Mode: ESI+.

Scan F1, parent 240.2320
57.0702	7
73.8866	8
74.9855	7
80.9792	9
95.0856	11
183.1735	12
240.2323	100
Fragments: 183.1735 C12H23O+, 95.0856 C7H11+, 57.0702 C4H9+. Composition C15H30NO+; not identified further. Confidence 0.94. Elutes at 618 s.

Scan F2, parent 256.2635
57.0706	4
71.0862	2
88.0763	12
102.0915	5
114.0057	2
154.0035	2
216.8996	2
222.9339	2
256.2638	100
Fragment formulas: 102.0915 C5H12NO+, 88.0763 C4H10NO+, 71.0862 C5H11+, 57.0706 C4H9+. C16H34NO+; most likely C16H33NO as [M+H]+. No structure assigned. Confidence 0.94. Elutes at 166 s.
Chance of each structure for C16H33NO [M+H]+: Palmitamide, CCCCCCCCCCCCCCCC(N)=O: 21% | 4-Dodecylmorpholine, CCCCCCCCCCCCN1CCOCC1: 4% | something else: 75%

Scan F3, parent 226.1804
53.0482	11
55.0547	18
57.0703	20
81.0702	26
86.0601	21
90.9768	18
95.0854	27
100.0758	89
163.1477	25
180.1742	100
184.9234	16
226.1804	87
Fragments: 180.1742 C12H22N+, 100.0758 C5H10NO+, 95.0854 C7H11+, 81.0702 C6H9+. Composition C13H24NO2+; not identified further. Confidence 1.00. Elutes at 133 s.

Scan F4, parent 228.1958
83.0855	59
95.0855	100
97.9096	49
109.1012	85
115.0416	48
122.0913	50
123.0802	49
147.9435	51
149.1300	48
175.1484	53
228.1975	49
Main product ions: 175.1484 C13H19+, 123.0802 C8H11O+, 109.1012 C8H13+, 95.0855 C7H11+, 83.0855 C6H11+. Composition C13H26NO2+; not identified further. Confidence 0.97. Elutes at 616 s.

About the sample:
Acquired on: Q Exactive
Method: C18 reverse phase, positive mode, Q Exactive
Run type: blank
Study: CMI - SEED - Cecum Metabolomics
Keywords: rat, cecum, SEED, CMI
